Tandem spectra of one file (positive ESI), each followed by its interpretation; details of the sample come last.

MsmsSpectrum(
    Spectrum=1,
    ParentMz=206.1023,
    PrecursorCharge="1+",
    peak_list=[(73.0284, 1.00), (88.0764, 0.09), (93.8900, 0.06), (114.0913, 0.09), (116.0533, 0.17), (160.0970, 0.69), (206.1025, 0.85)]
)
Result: C8H16NO5+; most likely C8H15NO5 as [M+H]+. No structure assigned. Class: Carboxylic acids and derivatives. RT = 16.9 min CE 30.
Fragment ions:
206.1025 C8H16NO5+ (precursor)
160.0970 C7H14NO3+ (loss of CH2O2)
114.0913 C6H12NO+ (loss of C2H4O4)
88.0764 C4H10NO+
73.0284 C3H5O2+
Possible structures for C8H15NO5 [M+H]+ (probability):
O=COCCN(CCO)CCOC=O (in silico), p=0.12
something else, p=0.88

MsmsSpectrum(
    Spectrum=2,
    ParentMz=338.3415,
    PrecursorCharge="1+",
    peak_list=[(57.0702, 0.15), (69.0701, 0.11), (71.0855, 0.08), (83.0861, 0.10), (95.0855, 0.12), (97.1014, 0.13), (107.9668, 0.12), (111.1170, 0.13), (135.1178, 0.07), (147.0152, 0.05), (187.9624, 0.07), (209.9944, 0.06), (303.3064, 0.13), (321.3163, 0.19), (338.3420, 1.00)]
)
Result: Composition C22H44NO+; not identified further. RT = 16.9 min CE 30.
Fragment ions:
338.3420 C22H44NO+ (precursor)
321.3163 C22H41O+ (loss of NH3)
135.1178 C10H15+
111.1170 C8H15+
97.1014 C7H13+
95.0855 C7H11+
83.0861 C6H11+
71.0855 C5H11+
69.0701 C5H9+
57.0702 C4H9+

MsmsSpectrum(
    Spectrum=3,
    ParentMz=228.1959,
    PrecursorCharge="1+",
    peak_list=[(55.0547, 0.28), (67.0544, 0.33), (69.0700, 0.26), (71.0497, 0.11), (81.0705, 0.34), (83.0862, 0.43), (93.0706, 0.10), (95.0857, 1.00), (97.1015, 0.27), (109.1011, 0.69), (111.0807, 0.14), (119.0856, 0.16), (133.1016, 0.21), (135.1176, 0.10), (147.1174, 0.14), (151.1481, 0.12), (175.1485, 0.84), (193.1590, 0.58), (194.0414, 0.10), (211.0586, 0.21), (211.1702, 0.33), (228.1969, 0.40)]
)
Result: Composition C13H26NO2+; not identified further. RT = 16.9 min CE 30.
Fragment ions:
228.1969 C13H26NO2+ (precursor)
211.1702 C13H23O2+ (loss of NH3)
193.1590 C13H21O+ (loss of H2O + NH3)
175.1485 C13H19+ (loss of 2 H2O + NH3)
151.1481 C11H19+ (loss of C2H7NO2)
147.1174 C11H15+ (loss of C2H11NO2)
135.1176 C10H15+ (loss of C3H11NO2)
133.1016 C10H13+ (loss of C3H13NO2)
119.0856 C9H11+
111.0807 C7H11O+
109.1011 C8H13+
97.1015 C7H13+
95.0857 C7H11+
93.0706 C7H9+
83.0862 C6H11+
81.0705 C6H9+
71.0497 C4H7O+
69.0700 C5H9+
67.0544 C5H7+
55.0547 C4H7+

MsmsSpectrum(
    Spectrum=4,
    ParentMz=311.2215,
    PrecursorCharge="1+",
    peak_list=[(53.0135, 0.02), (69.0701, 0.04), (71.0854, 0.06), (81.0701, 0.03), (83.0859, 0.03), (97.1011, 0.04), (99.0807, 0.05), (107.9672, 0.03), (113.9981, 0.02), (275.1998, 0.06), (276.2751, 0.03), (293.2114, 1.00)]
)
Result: Composition C18H31O4+; not identified further. RT = 16.9 min CE 30.
Fragment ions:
293.2114 C18H29O3+ (loss of H2O)
275.1998 C18H27O2+ (loss of 2 H2O)
99.0807 C6H11O+
71.0854 C5H11+
69.0701 C5H9+

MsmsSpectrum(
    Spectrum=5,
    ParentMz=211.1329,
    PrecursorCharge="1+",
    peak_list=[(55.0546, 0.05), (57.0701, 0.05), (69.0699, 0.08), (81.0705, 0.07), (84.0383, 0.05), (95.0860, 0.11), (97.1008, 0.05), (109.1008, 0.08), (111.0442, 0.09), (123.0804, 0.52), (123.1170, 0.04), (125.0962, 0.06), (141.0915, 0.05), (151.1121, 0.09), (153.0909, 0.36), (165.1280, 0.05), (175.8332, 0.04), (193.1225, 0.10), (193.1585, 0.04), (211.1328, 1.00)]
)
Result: Composition C12H19O3+; not identified further. RT = 16.9 min CE 30.
Fragment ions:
211.1328 C12H19O3+ (precursor)
193.1225 C12H17O2+ (loss of H2O)
165.1280 C11H17O+ (loss of CH2O2)
153.0909 C9H13O2+ (loss of C3H6O)
151.1121 C10H15O+ (loss of C2H4O2)
141.0915 C8H13O2+ (loss of C4H6O)
125.0962 C8H13O+ (loss of C4H6O2)
123.1170 C9H15+ (loss of C3H4O3)
123.0804 C8H11O+ (loss of C4H8O2)
111.0442 C6H7O2+
109.1008 C8H13+
97.1008 C7H13+
95.0860 C7H11+
81.0705 C6H9+
69.0699 C5H9+
57.0701 C4H9+
55.0546 C4H7+

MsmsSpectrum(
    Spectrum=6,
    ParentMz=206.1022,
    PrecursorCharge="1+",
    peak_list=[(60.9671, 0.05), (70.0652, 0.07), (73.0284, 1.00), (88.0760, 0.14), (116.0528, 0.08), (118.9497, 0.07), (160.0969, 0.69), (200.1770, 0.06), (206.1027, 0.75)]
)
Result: C8H16NO5+; most likely C8H15NO5 as [M+H]+. No structure assigned. Class: Carboxylic acids and derivatives. RT = 16.9 min CE 30.
Fragment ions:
206.1027 C8H16NO5+ (precursor)
160.0969 C7H14NO3+ (loss of CH2O2)
88.0760 C4H10NO+
73.0284 C3H5O2+
70.0652 C4H8N+
Possible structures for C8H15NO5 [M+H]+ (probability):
O=COCCN(CCO)CCOC=O (in silico), p=0.12
something else, p=0.88

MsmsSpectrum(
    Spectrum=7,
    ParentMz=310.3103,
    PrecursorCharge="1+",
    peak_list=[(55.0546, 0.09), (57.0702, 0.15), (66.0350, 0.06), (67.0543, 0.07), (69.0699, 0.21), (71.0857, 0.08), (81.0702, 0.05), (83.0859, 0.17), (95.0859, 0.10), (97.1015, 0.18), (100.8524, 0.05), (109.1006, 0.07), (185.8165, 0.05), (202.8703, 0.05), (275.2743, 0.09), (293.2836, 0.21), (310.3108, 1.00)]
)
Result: Composition C20H40NO+; not identified further. RT = 17.0 min CE 30.
Fragment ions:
310.3108 C20H40NO+ (precursor)
293.2836 C20H37O+ (loss of NH3)
275.2743 C20H35+ (loss of H2O + NH3)
109.1006 C8H13+
97.1015 C7H13+
95.0859 C7H11+
83.0859 C6H11+
81.0702 C6H9+
71.0857 C5H11+
69.0699 C5H9+
67.0543 C5H7+
57.0702 C4H9+
55.0546 C4H7+

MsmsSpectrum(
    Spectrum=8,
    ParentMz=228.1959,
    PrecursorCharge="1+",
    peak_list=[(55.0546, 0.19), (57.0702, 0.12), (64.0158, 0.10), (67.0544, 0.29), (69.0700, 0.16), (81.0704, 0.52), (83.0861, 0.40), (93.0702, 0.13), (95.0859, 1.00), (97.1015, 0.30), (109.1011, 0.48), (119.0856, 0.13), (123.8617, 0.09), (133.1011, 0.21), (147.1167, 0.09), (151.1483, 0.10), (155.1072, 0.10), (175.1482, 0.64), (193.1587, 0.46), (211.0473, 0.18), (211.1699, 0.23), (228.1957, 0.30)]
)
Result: Composition C13H26NO2+; not identified further. RT = 17.0 min CE 30.
Fragment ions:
228.1957 C13H26NO2+ (precursor)
211.1699 C13H23O2+ (loss of NH3)
193.1587 C13H21O+ (loss of H2O + NH3)
175.1482 C13H19+ (loss of 2 H2O + NH3)
155.1072 C9H15O2+ (loss of C4H11N)
151.1483 C11H19+ (loss of C2H7NO2)
147.1167 C11H15+ (loss of C2H11NO2)
133.1011 C10H13+ (loss of C3H13NO2)
119.0856 C9H11+
109.1011 C8H13+
97.1015 C7H13+
95.0859 C7H11+
93.0702 C7H9+
83.0861 C6H11+
81.0704 C6H9+
69.0700 C5H9+
67.0544 C5H7+
57.0702 C4H9+
55.0546 C4H7+

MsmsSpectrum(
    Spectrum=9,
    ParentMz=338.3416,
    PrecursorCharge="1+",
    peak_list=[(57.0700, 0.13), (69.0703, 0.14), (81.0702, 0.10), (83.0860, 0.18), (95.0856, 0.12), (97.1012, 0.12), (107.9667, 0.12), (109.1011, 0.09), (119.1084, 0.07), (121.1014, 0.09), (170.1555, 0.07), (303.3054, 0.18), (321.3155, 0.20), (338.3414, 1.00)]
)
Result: Composition C22H44NO+; not identified further. RT = 17.0 min CE 30.
Fragment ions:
338.3414 C22H44NO+ (precursor)
321.3155 C22H41O+ (loss of NH3)
303.3054 C22H39+ (loss of H2O + NH3)
121.1014 C9H13+
109.1011 C8H13+
97.1012 C7H13+
95.0856 C7H11+
83.0860 C6H11+
81.0702 C6H9+
69.0703 C5H9+
57.0700 C4H9+

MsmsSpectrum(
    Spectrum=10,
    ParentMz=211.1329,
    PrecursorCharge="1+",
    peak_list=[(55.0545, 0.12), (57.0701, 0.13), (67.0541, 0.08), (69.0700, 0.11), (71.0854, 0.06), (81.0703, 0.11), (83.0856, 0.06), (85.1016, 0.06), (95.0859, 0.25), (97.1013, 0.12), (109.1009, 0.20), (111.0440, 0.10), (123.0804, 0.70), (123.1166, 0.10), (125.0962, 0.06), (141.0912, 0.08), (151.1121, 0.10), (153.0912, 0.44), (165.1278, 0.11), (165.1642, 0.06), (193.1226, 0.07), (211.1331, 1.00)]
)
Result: Composition C12H19O3+; not identified further. RT = 17.0 min CE 30.
Fragment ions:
211.1331 C12H19O3+ (precursor)
193.1226 C12H17O2+ (loss of H2O)
165.1278 C11H17O+ (loss of CH2O2)
153.0912 C9H13O2+ (loss of C3H6O)
151.1121 C10H15O+ (loss of C2H4O2)
141.0912 C8H13O2+ (loss of C4H6O)
125.0962 C8H13O+ (loss of C4H6O2)
123.1166 C9H15+ (loss of C3H4O3)
123.0804 C8H11O+ (loss of C4H8O2)
111.0440 C6H7O2+
109.1009 C8H13+
97.1013 C7H13+
95.0859 C7H11+
85.1016 C6H13+
83.0856 C6H11+
81.0703 C6H9+
71.0854 C5H11+
69.0700 C5H9+
67.0541 C5H7+
57.0701 C4H9+
55.0545 C4H7+

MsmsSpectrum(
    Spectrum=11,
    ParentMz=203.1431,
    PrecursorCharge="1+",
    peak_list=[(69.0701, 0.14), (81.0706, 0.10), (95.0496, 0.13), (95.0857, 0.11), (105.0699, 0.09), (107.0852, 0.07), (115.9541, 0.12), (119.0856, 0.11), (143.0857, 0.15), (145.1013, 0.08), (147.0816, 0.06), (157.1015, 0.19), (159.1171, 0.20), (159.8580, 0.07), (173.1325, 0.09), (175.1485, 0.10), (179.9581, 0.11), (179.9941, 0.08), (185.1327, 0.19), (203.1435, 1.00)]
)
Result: Composition C14H19O+; not identified further. RT = 17.0 min CE 30.
Fragment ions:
203.1435 C14H19O+ (precursor)
185.1327 C14H17+ (loss of H2O)
175.1485 C13H19+ (loss of CO)
173.1325 C13H17+ (loss of CH2O)
159.1171 C12H15+ (loss of C2H4O)
157.1015 C12H13+ (loss of C2H6O)
145.1013 C11H13+ (loss of C3H6O)
143.0857 C11H11+ (loss of C3H8O)
119.0856 C9H11+ (loss of C5H8O)
107.0852 C8H11+ (loss of C6H8O)
105.0699 C8H9+ (loss of C6H10O)
95.0857 C7H11+
95.0496 C6H7O+
81.0706 C6H9+
69.0701 C5H9+

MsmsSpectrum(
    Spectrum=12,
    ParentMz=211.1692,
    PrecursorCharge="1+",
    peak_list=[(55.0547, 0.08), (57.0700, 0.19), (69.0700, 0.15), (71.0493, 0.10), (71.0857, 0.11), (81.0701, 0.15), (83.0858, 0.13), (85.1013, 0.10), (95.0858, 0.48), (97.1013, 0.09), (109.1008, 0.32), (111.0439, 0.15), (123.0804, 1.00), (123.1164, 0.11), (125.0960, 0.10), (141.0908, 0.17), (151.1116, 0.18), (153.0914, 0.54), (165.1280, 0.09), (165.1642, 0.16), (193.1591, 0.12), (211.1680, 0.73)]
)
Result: Composition C13H23O2+; not identified further. RT = 17.0 min CE 30.
Fragment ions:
211.1680 C13H23O2+ (precursor)
193.1591 C13H21O+ (loss of H2O)
165.1642 C12H21+ (loss of CH2O2)
165.1280 C11H17O+ (loss of C2H6O)
153.0914 C9H13O2+ (loss of C4H10)
151.1116 C10H15O+ (loss of C3H8O)
141.0908 C8H13O2+ (loss of C5H10)
125.0960 C8H13O+ (loss of C5H10O)
123.1164 C9H15+ (loss of C4H8O2)
123.0804 C8H11O+ (loss of C5H12O)
111.0439 C6H7O2+
109.1008 C8H13+
97.1013 C7H13+
95.0858 C7H11+
85.1013 C6H13+
83.0858 C6H11+
81.0701 C6H9+
71.0857 C5H11+
71.0493 C4H7O+
69.0700 C5H9+
57.0700 C4H9+
55.0547 C4H7+

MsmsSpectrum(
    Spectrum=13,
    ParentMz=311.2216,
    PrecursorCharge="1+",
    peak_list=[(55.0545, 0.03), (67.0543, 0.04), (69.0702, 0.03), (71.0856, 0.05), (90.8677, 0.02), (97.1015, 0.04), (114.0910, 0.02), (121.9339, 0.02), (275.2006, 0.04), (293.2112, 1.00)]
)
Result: Composition C18H31O4+; not identified further. Class: Fatty Acyls. RT = 17.0 min CE 30.
Fragment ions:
293.2112 C18H29O3+ (loss of H2O)
275.2006 C18H27O2+ (loss of 2 H2O)
97.1015 C7H13+
71.0856 C5H11+

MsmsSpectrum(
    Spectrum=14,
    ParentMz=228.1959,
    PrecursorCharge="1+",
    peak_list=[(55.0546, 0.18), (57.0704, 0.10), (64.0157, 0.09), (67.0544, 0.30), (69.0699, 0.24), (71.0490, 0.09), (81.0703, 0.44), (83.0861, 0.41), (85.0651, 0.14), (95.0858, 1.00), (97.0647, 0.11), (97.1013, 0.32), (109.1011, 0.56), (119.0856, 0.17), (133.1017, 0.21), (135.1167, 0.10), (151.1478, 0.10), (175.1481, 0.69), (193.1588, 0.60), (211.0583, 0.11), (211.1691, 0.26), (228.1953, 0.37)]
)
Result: Composition C13H26NO2+; not identified further. RT = 17.1 min CE 30.
Fragment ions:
228.1953 C13H26NO2+ (precursor)
211.1691 C13H23O2+ (loss of NH3)
193.1588 C13H21O+ (loss of H2O + NH3)
175.1481 C13H19+ (loss of 2 H2O + NH3)
151.1478 C11H19+ (loss of C2H7NO2)
135.1167 C10H15+ (loss of C3H11NO2)
133.1017 C10H13+ (loss of C3H13NO2)
119.0856 C9H11+
109.1011 C8H13+
97.1013 C7H13+
97.0647 C6H9O+
95.0858 C7H11+
85.0651 C5H9O+
83.0861 C6H11+
81.0703 C6H9+
71.0490 C4H7O+
69.0699 C5H9+
67.0544 C5H7+
57.0704 C4H9+
55.0546 C4H7+

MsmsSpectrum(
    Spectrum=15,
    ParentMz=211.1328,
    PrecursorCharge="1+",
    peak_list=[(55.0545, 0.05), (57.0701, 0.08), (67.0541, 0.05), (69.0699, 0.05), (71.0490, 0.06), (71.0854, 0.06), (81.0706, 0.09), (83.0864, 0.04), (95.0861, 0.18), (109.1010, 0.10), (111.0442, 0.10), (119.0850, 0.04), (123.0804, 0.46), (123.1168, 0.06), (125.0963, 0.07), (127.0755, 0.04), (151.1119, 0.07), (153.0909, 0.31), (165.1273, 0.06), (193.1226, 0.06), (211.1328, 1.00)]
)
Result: Composition C12H19O3+; not identified further. RT = 17.1 min CE 30.
Fragment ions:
211.1328 C12H19O3+ (precursor)
193.1226 C12H17O2+ (loss of H2O)
165.1273 C11H17O+ (loss of CH2O2)
153.0909 C9H13O2+ (loss of C3H6O)
151.1119 C10H15O+ (loss of C2H4O2)
127.0755 C7H11O2+ (loss of C5H8O)
125.0963 C8H13O+ (loss of C4H6O2)
123.1168 C9H15+ (loss of C3H4O3)
123.0804 C8H11O+ (loss of C4H8O2)
119.0850 C9H11+ (loss of C3H8O3)
111.0442 C6H7O2+
109.1010 C8H13+
95.0861 C7H11+
83.0864 C6H11+
81.0706 C6H9+
71.0854 C5H11+
71.0490 C4H7O+
69.0699 C5H9+
67.0541 C5H7+
57.0701 C4H9+
55.0545 C4H7+

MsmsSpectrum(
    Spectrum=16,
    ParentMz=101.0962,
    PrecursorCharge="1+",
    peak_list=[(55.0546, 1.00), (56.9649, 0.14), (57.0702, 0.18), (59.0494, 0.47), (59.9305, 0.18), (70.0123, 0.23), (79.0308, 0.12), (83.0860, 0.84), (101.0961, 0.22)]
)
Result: C6H13O+; most likely C6H12O as [M+H]+. No structure assigned. RT = 17.1 min CE 30.
Fragment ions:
101.0961 C6H13O+ (precursor)
83.0860 C6H11+ (loss of H2O)
59.0494 C3H7O+ (loss of C3H6)
57.0702 C4H9+ (loss of C2H4O)
55.0546 C4H7+ (loss of C2H6O)
Possible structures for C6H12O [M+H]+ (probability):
Methyl isobutyl ketone, CC(=O)CC(C)C, p=0.34
3-Hexen-1-ol, CCC=CCCO, p=0.03
Ethyl isopropyl ketone, CCC(=O)C(C)C, p=0.03
something else, p=0.60

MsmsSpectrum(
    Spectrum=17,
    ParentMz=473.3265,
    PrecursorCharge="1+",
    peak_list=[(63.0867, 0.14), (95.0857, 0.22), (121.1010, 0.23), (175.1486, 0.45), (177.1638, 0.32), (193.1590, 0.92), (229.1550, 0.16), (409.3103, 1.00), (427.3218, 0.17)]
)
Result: Ion formula probably C29H45O5+. RT = 17.1 min CE 30.
Fragment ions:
427.3218 C28H43O3+ (loss of CH2O2)
409.3103 C28H41O2+ (loss of CH2O2 + H2O)
193.1590 C13H21O+
177.1638 C13H21+
175.1486 C13H19+
121.1010 C9H13+
95.0857 C7H11+

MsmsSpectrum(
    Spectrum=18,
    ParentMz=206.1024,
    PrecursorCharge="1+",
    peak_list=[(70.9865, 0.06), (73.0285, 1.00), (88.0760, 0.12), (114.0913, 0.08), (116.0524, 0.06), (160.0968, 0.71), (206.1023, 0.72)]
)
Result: C8H16NO5+; most likely C8H15NO5 as [M+H]+. No structure assigned. RT = 17.1 min CE 30.
Fragment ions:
206.1023 C8H16NO5+ (precursor)
160.0968 C7H14NO3+ (loss of CH2O2)
114.0913 C6H12NO+ (loss of C2H4O4)
88.0760 C4H10NO+
73.0285 C3H5O2+
Possible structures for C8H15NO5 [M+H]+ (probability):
O=COCCN(CCO)CCOC=O (in silico), p=0.12
something else, p=0.88

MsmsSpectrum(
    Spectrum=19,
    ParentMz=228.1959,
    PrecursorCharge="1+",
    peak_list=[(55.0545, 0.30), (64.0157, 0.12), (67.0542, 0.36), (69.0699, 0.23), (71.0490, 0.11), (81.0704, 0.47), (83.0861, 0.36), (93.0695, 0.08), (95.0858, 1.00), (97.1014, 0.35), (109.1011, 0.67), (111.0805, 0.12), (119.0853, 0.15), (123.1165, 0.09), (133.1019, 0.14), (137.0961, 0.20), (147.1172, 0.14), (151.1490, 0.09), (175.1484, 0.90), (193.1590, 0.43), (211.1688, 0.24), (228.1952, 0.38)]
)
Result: Composition C13H26NO2+; not identified further. RT = 17.1 min CE 30.
Fragment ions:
228.1952 C13H26NO2+ (precursor)
211.1688 C13H23O2+ (loss of NH3)
193.1590 C13H21O+ (loss of H2O + NH3)
175.1484 C13H19+ (loss of 2 H2O + NH3)
151.1490 C11H19+ (loss of C2H7NO2)
147.1172 C11H15+ (loss of C2H11NO2)
133.1019 C10H13+ (loss of C3H13NO2)
123.1165 C9H15+
119.0853 C9H11+
111.0805 C7H11O+
109.1011 C8H13+
97.1014 C7H13+
95.0858 C7H11+
93.0695 C7H9+
83.0861 C6H11+
81.0704 C6H9+
71.0490 C4H7O+
69.0699 C5H9+
67.0542 C5H7+
55.0545 C4H7+

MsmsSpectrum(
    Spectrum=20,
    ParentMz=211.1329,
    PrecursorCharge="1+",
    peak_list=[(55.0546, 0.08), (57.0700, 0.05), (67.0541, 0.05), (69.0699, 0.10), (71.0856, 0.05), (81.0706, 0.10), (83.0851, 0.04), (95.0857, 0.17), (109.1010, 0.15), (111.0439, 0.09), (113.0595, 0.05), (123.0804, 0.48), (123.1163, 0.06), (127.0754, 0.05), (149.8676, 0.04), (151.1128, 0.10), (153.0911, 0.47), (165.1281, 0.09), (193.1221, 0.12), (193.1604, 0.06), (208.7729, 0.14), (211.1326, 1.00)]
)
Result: Composition C12H19O3+; not identified further. RT = 17.1 min CE 30.
Fragment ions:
211.1326 C12H19O3+ (precursor)
193.1221 C12H17O2+ (loss of H2O)
165.1281 C11H17O+ (loss of CH2O2)
153.0911 C9H13O2+ (loss of C3H6O)
151.1128 C10H15O+ (loss of C2H4O2)
127.0754 C7H11O2+ (loss of C5H8O)
123.1163 C9H15+ (loss of C3H4O3)
123.0804 C8H11O+ (loss of C4H8O2)
113.0595 C6H9O2+ (loss of C6H10O)
111.0439 C6H7O2+
109.1010 C8H13+
95.0857 C7H11+
83.0851 C6H11+
81.0706 C6H9+
71.0856 C5H11+
69.0699 C5H9+
67.0541 C5H7+
57.0700 C4H9+
55.0546 C4H7+

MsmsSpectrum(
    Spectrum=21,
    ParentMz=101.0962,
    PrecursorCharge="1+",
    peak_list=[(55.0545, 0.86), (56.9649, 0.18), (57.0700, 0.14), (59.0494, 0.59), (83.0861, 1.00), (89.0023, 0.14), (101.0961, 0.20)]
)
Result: C6H13O+; most likely C6H12O as [M+H]+. No structure assigned. RT = 17.2 min CE 30.
Fragment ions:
101.0961 C6H13O+ (precursor)
83.0861 C6H11+ (loss of H2O)
59.0494 C3H7O+ (loss of C3H6)
57.0700 C4H9+ (loss of C2H4O)
55.0545 C4H7+ (loss of C2H6O)

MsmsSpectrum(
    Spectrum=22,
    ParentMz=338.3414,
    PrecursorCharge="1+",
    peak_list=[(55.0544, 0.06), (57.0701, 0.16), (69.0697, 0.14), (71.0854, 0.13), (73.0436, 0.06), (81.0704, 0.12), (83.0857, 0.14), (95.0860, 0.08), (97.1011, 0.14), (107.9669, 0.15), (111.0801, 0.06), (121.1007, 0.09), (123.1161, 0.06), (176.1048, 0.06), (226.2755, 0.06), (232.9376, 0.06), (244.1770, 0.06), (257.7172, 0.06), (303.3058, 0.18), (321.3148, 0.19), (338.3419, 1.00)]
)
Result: Composition C22H44NO+; not identified further. RT = 17.2 min CE 30.
Fragment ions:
338.3419 C22H44NO+ (precursor)
321.3148 C22H41O+ (loss of NH3)
303.3058 C22H39+ (loss of H2O + NH3)
123.1161 C9H15+
121.1007 C9H13+
111.0801 C7H11O+
97.1011 C7H13+
95.0860 C7H11+
83.0857 C6H11+
81.0704 C6H9+
71.0854 C5H11+
69.0697 C5H9+
57.0701 C4H9+
55.0544 C4H7+

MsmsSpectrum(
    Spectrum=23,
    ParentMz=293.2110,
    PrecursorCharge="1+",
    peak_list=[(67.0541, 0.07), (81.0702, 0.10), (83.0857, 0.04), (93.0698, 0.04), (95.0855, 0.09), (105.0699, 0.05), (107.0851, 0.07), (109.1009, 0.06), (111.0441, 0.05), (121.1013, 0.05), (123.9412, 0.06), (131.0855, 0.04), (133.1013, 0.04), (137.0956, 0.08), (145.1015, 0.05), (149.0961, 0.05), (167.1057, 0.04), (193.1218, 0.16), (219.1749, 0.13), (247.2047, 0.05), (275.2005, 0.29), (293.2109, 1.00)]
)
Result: Composition C18H29O3+; not identified further. RT = 17.2 min CE 30.
Fragment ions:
293.2109 C18H29O3+ (precursor)
275.2005 C18H27O2+ (loss of H2O)
219.1749 C15H23O+ (loss of C3H6O2)
193.1218 C12H17O2+
149.0961 C10H13O+
145.1015 C11H13+
137.0956 C9H13O+
133.1013 C10H13+
131.0855 C10H11+
121.1013 C9H13+
111.0441 C6H7O2+
109.1009 C8H13+
107.0851 C8H11+
105.0699 C8H9+
95.0855 C7H11+
93.0698 C7H9+
83.0857 C6H11+
81.0702 C6H9+
67.0541 C5H7+

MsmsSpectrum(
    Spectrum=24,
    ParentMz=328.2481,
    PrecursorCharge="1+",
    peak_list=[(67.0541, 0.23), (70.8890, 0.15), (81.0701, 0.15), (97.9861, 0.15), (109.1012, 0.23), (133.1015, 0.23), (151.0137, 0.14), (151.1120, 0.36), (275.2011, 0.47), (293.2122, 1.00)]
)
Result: Composition C18H34NO4+; not identified further. RT = 17.2 min CE 30.
Fragment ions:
293.2122 C18H29O3+ (loss of H2O + NH3)
275.2011 C18H27O2+ (loss of 2 H2O + NH3)
151.1120 C10H15O+
133.1015 C10H13+
109.1012 C8H13+
81.0701 C6H9+
67.0541 C5H7+

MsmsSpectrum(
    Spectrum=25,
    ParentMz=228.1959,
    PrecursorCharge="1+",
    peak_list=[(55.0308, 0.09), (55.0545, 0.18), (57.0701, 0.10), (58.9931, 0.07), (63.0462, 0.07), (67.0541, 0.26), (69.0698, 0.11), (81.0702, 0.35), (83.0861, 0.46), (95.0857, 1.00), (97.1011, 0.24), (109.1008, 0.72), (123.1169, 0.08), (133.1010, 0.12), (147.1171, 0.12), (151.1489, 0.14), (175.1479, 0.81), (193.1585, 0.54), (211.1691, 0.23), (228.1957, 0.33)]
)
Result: Composition C13H26NO2+; not identified further. RT = 17.2 min CE 30.
Fragment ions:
228.1957 C13H26NO2+ (precursor)
211.1691 C13H23O2+ (loss of NH3)
193.1585 C13H21O+ (loss of H2O + NH3)
175.1479 C13H19+ (loss of 2 H2O + NH3)
151.1489 C11H19+ (loss of C2H7NO2)
147.1171 C11H15+ (loss of C2H11NO2)
133.1010 C10H13+ (loss of C3H13NO2)
123.1169 C9H15+
109.1008 C8H13+
97.1011 C7H13+
95.0857 C7H11+
83.0861 C6H11+
81.0702 C6H9+
69.0698 C5H9+
67.0541 C5H7+
57.0701 C4H9+
55.0545 C4H7+

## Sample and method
Instrument: Thermo Q Exactive Orbitrap
Run type: pooled QC
Sample: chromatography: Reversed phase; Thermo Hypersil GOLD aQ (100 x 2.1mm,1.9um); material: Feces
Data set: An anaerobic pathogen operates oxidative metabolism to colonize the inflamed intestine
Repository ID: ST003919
